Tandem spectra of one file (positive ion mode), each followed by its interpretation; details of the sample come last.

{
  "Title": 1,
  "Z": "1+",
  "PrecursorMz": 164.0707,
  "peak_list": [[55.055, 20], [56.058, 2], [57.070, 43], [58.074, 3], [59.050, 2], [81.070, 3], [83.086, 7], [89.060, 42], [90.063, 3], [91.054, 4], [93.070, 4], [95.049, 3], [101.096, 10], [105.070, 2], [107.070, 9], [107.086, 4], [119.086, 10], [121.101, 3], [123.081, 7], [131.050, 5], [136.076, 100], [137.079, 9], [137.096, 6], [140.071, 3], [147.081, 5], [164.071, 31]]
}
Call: Composition C9H10NO2+; not identified further. Estimated probability 0.99. Observed at 175 s.
Peaks:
- 55.055 C4H7+ (C5H3NO2 lost)
- 136.076 C8H10NO+ (CO lost)
- 164.071 C9H10NO2+ (precursor)

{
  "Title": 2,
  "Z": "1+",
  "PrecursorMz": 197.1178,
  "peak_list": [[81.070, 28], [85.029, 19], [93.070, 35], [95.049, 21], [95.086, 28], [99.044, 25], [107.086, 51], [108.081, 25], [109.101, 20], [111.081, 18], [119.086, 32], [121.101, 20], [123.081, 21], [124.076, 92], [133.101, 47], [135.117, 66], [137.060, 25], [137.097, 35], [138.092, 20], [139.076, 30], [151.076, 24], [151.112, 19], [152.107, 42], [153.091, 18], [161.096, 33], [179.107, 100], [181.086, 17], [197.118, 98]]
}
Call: Composition C11H17O3+; not identified further. Possibly formed in the source. Estimated probability 1.00. Observed at 173 s.
Peaks:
- 81.070 C6H9+ (C5H8O3 lost)
- 85.029 C4H5O2+ (C7H12O lost)
- 93.070 C7H9+ (C4H8O3 lost)
- 95.049 C6H7O+ (C5H10O2 lost)
- 95.086 C7H11+ (C4H6O3 lost)
- 99.044 C5H7O2+ (C6H10O lost)
- 107.086 C8H11+ (C3H6O3 lost)
- 109.101 C8H13+ (C3H4O3 lost)
- 111.081 C7H11O+ (C4H6O2 lost)
- 119.086 C9H11+ (C2H6O3 lost)
- 121.101 C9H13+ (C2H4O3 lost)
- 123.081 C8H11O+ (C3H6O2 lost)
- 133.101 C10H13+ (CH2O2 + H2O lost)
- 135.117 C10H15+ (CH2O3 lost)
- 137.060 C8H9O2+ (C3H8O lost)
- 137.097 C9H13O+ (C2H4O2 lost)
- 139.076 C8H11O2+ (C3H6O lost)
- 151.076 C9H11O2+ (C2H6O lost)
- 151.112 C10H15O+ (CH2O2 lost)
- 153.091 C9H13O2+ (C2H4O lost)
- 161.096 C11H13O+ (2 H2O lost)
- 179.107 C11H15O2+ (H2O lost)
- 181.086 C10H13O3+ (CH4 lost)
- 197.118 C11H17O3+ (precursor)

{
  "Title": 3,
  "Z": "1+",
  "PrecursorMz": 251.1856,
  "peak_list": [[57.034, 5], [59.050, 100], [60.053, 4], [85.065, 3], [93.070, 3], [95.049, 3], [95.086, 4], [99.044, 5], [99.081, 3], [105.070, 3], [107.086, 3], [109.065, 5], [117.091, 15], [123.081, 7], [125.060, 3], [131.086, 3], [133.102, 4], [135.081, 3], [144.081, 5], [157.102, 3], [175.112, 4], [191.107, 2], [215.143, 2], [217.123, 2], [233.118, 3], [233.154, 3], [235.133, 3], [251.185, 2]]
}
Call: Ion C12H27O5+, likely [M+H]+ of C12H26O5; structure open. Likely class: Organooxygen compounds. Estimated probability 0.96. Observed at 167 s.
Peaks:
- 57.034 C3H5O+ (C9H22O4 lost)
- 59.050 C3H7O+ (C9H20O4 lost)
- 95.086 C7H11+ (C5H16O5 lost)
- 99.044 C5H7O2+ (C7H20O3 lost)
- 109.065 C7H9O+ (C5H18O4 lost)
- 117.091 C6H13O2+ (C6H14O3 lost)
- 123.081 C8H11O+ (C4H16O4 lost)
- 251.185 C12H27O5+ (precursor)
Structure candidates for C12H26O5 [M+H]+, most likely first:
- Tetrapropylene glycol, CC(O)COC(C)COC(C)COC(C)CO (48%)
- CC(O)COCC(C)OC(C)COCC(C)O (5%)
- 1-[2-[2-(2-hydroxypropoxy)propoxy]propoxy]propan-2-ol, CC(O)COCC(C)OCC(C)OCC(C)O (4%)
- CC(O)COC(C)COCC(C)OCC(C)O (4%)
- something else (39%)

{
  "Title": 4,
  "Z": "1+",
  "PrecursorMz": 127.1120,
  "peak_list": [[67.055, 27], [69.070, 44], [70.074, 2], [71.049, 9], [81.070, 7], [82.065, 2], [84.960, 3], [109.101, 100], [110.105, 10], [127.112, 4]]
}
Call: Composition C8H15O+; not identified further. Estimated probability 1.00. Observed at 171 s.
Peaks:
- 67.055 C5H7+ (C3H8O lost)
- 69.070 C5H9+ (C3H6O lost)
- 71.049 C4H7O+ (C4H8 lost)
- 81.070 C6H9+ (C2H6O lost)
- 109.101 C8H13+ (H2O lost)
- 127.112 C8H15O+ (precursor)

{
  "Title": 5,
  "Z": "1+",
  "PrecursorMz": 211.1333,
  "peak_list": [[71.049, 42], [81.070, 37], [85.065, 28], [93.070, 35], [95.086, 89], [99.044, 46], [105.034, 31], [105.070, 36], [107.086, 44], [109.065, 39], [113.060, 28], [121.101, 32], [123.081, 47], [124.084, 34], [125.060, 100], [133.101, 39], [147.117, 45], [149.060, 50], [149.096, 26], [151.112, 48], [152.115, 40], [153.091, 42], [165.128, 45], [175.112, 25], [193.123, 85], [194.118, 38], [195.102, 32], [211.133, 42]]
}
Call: Composition C12H19O3+; not identified further. Estimated probability 1.00. Observed at 169 s.
Peaks:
- 71.049 C4H7O+ (C8H12O2 lost)
- 81.070 C6H9+ (C6H10O3 lost)
- 85.065 C5H9O+ (C7H10O2 lost)
- 93.070 C7H9+ (C5H10O3 lost)
- 95.086 C7H11+ (C5H8O3 lost)
- 99.044 C5H7O2+ (C7H12O lost)
- 105.034 C7H5O+ (C5H14O2 lost)
- 105.070 C8H9+ (C4H10O3 lost)
- 107.086 C8H11+ (C4H8O3 lost)
- 109.065 C7H9O+ (C5H10O2 lost)
- 113.060 C6H9O2+ (C6H10O lost)
- 121.101 C9H13+ (C3H6O3 lost)
- 123.081 C8H11O+ (C4H8O2 lost)
- 125.060 C7H9O2+ (C5H10O lost)
- 133.101 C10H13+ (C2H6O3 lost)
- 147.117 C11H15+ (CH2O2 + H2O lost)
- 149.060 C9H9O2+ (C3H10O lost)
- 149.096 C10H13O+ (C2H6O2 lost)
- 151.112 C10H15O+ (C2H4O2 lost)
- 153.091 C9H13O2+ (C3H6O lost)
- 165.128 C11H17O+ (CH2O2 lost)
- 175.112 C12H15O+ (2 H2O lost)
- 193.123 C12H17O2+ (H2O lost)
- 195.102 C11H15O3+ (CH4 lost)
- 211.133 C12H19O3+ (precursor)

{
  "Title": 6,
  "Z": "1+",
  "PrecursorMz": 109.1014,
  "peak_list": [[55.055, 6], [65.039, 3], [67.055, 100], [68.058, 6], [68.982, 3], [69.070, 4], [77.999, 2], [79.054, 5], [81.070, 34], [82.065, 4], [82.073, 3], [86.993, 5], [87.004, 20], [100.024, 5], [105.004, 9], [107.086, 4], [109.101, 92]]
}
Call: Composition C8H13+; not identified further. Estimated probability 1.00. Observed at 172 s.
Peaks:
- 55.055 C4H7+ (C4H6 lost)
- 67.055 C5H7+ (C3H6 lost)
- 79.054 C6H7+ (C2H6 lost)
- 81.070 C6H9+ (C2H4 lost)
- 109.101 C8H13+ (precursor)

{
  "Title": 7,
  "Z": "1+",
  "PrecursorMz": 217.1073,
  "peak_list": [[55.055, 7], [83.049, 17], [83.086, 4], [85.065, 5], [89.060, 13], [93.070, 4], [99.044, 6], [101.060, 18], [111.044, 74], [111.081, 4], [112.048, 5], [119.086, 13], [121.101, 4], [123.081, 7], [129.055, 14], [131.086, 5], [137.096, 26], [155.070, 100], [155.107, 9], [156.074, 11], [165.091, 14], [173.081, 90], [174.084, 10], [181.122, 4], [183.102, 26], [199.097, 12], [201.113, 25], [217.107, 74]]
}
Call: Composition C10H17O5+; not identified further. Estimated probability 0.99. Observed at 165 s.
Peaks:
- 55.055 C4H7+ (C6H10O5 lost)
- 83.049 C5H7O+ (C5H10O4 lost)
- 83.086 C6H11+ (C4H6O5 lost)
- 85.065 C5H9O+ (C5H8O4 lost)
- 89.060 C4H9O2+ (C6H8O3 lost)
- 93.070 C7H9+ (C3H8O5 lost)
- 99.044 C5H7O2+ (C5H10O3 lost)
- 101.060 C5H9O2+ (C5H8O3 lost)
- 111.044 C6H7O2+ (C4H10O3 lost)
- 111.081 C7H11O+ (C3H6O4 lost)
- 119.086 C9H11+ (CH6O5 lost)
- 123.081 C8H11O+ (C2H6O4 lost)
- 129.055 C6H9O3+ (C4H8O2 lost)
- 137.096 C9H13O+ (CH4O4 lost)
- 155.070 C8H11O3+ (C2H6O2 lost)
- 155.107 C9H15O2+ (CH2O3 lost)
- 173.081 C8H13O4+ (C2H4O lost)
- 199.097 C10H15O4+ (H2O lost)
- 217.107 C10H17O5+ (precursor)

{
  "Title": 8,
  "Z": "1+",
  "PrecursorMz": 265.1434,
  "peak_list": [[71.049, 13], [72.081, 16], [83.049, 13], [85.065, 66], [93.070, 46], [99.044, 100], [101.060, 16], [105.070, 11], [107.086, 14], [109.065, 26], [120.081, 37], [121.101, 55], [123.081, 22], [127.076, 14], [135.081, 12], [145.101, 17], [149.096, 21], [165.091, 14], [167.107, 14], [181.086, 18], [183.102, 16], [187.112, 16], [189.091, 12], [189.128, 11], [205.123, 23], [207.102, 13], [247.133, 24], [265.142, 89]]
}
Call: Precursor ion composition C15H21O4+; no structure assigned. Observed at 166 s.
Peaks:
- 71.049 C4H7O+ (C11H14O3 lost)
- 83.049 C5H7O+ (C10H14O3 lost)
- 85.065 C5H9O+ (C10H12O3 lost)
- 93.070 C7H9+ (C8H12O4 lost)
- 99.044 C5H7O2+ (C10H14O2 lost)
- 101.060 C5H9O2+ (C10H12O2 lost)
- 105.070 C8H9+ (C7H12O4 lost)
- 107.086 C8H11+ (C7H10O4 lost)
- 109.065 C7H9O+ (C8H12O3 lost)
- 121.101 C9H13+ (C6H8O4 lost)
- 123.081 C8H11O+ (C7H10O3 lost)
- 127.076 C7H11O2+ (C8H10O2 lost)
- 135.081 C9H11O+ (C6H10O3 lost)
- 145.101 C11H13+ (C4H8O4 lost)
- 149.096 C10H13O+ (C5H8O3 lost)
- 165.091 C10H13O2+ (C5H8O2 lost)
- 167.107 C10H15O2+ (C5H6O2 lost)
- 181.086 C10H13O3+ (C5H8O lost)
- 183.102 C10H15O3+ (C5H6O lost)
- 187.112 C13H15O+ (C2H6O3 lost)
- 189.091 C12H13O2+ (C3H8O2 lost)
- 189.128 C13H17O+ (C2H4O3 lost)
- 205.123 C13H17O2+ (C2H4O2 lost)
- 207.102 C12H15O3+ (C3H6O lost)
- 247.133 C15H19O3+ (H2O lost)
- 265.142 C15H21O4+ (precursor)

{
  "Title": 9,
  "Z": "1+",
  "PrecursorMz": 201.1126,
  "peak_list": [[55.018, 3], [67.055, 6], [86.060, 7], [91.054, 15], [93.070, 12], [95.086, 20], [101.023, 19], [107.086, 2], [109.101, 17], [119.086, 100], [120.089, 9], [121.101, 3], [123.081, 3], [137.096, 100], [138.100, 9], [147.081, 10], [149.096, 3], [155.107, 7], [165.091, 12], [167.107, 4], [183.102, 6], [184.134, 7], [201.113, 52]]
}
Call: Composition C10H17O4+; not identified further. Estimated probability 1.00. Observed at 175 s.
Peaks:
- 67.055 C5H7+ (C5H10O4 lost)
- 91.054 C7H7+ (C3H10O4 lost)
- 93.070 C7H9+ (C3H8O4 lost)
- 95.086 C7H11+ (C3H6O4 lost)
- 101.023 C4H5O3+ (C6H12O lost)
- 109.101 C8H13+ (C2H4O4 lost)
- 119.086 C9H11+ (CH6O4 lost)
- 137.096 C9H13O+ (CH2O2 + H2O lost)
- 147.081 C10H11O+ (3 H2O lost)
- 155.107 C9H15O2+ (CH2O2 lost)
- 165.091 C10H13O2+ (2 H2O lost)
- 183.102 C10H15O3+ (H2O lost)
- 201.113 C10H17O4+ (precursor)

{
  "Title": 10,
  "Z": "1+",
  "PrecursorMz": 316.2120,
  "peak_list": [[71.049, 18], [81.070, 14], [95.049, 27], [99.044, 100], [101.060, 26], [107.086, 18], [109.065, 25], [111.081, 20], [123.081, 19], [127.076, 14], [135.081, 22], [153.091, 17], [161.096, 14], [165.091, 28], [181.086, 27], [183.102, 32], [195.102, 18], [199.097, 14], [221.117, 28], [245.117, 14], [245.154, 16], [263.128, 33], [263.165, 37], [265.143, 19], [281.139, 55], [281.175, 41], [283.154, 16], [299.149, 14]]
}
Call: Ion C16H30NO5+, likely [M+NH4]+ of C16H26O5; structure open. Estimated probability 0.97. Observed at 175 s.
Peaks:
- 71.049 C4H7O+
- 81.070 C6H9+
- 95.049 C6H7O+
- 99.044 C5H7O2+
- 101.060 C5H9O2+
- 107.086 C8H11+
- 109.065 C7H9O+
- 111.081 C7H11O+
- 123.081 C8H11O+ (C8H19NO4 lost)
- 127.076 C7H11O2+ (C9H19NO3 lost)
- 135.081 C9H11O+ (C7H19NO4 lost)
- 153.091 C9H13O2+ (C7H17NO3 lost)
- 161.096 C11H13O+ (C5H17NO4 lost)
- 165.091 C10H13O2+ (C6H17NO3 lost)
- 183.102 C10H15O3+ (C6H15NO2 lost)
- 199.097 C10H15O4+ (C6H15NO lost)
- 221.117 C13H17O3+ (C3H13NO2 lost)
- 245.154 C16H21O2+ (H9NO3 lost)
- 263.165 C16H23O3+ (2 H2O + NH3 lost)
- 281.175 C16H25O4+ (H2O + NH3 lost)

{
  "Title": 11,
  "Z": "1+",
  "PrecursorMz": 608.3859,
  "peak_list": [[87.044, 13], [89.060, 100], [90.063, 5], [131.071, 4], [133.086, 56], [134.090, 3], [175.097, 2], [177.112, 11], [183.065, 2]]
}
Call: [M+NH4]+ of C26H54O14. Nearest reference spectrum HO-PEG13-OH, OCCOCCOCCOCCOCCOCCOCCOCCOCCOCCOCCOCCOCCO; the fit is partial, so an isomer is as likely. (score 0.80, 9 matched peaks). Observed at 168 s.
Peaks:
- 87.044 C4H7O2+
- 89.060 C4H9O2+
- 133.086 C6H13O3+
- 177.112 C8H17O4+

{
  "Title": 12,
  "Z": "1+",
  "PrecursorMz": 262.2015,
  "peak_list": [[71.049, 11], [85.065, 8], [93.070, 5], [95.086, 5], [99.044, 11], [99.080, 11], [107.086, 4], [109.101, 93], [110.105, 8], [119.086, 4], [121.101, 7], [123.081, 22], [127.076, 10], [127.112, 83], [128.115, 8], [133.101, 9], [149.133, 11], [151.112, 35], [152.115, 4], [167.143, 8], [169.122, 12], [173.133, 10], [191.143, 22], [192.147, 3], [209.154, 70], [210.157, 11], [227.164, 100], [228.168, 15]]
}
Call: Ion C13H28NO4+, likely [M+NH4]+ of C13H24O4; structure open. Estimated probability 0.99. Observed at 169 s.
Peaks:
- 71.049 C4H7O+ (C9H21NO3 lost)
- 85.065 C5H9O+ (C8H19NO3 lost)
- 93.070 C7H9+ (C6H19NO4 lost)
- 95.086 C7H11+ (C6H17NO4 lost)
- 99.044 C5H7O2+ (C8H21NO2 lost)
- 99.080 C6H11O+ (C7H17NO3 lost)
- 107.086 C8H11+ (C5H17NO4 lost)
- 109.101 C8H13+ (C5H15NO4 lost)
- 121.101 C9H13+ (C4H15NO4 lost)
- 123.081 C8H11O+ (C5H17NO3 lost)
- 127.076 C7H11O2+ (C6H17NO2 lost)
- 127.112 C8H15O+ (C5H13NO3 lost)
- 133.101 C10H13+ (C3H15NO4 lost)
- 149.133 C11H17+ (C2H11NO4 lost)
- 151.112 C10H15O+ (C3H13NO3 lost)
- 167.143 C11H19O+ (C2H9NO3 lost)
- 169.122 C10H17O2+ (C3H11NO2 lost)
- 173.133 C13H17+ (H11NO4 lost)
- 191.143 C13H19O+ (H9NO3 lost)
- 209.154 C13H21O2+ (2 H2O + NH3 lost)
- 227.164 C13H23O3+ (H2O + NH3 lost)
Structure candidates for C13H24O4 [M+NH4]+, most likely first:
- CC(=O)CCC(O)C1(C)CCC(C(C)(C)O)O1 (11%)
- something else (89%)

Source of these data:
Organism or sample type: Homo sapiens
Acquired on: Q Exactive
Study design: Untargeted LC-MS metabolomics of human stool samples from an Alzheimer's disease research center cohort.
Material: stool
Dataset: U19 Stanford ADRC Samples
Tags: metabolomics, stool samples
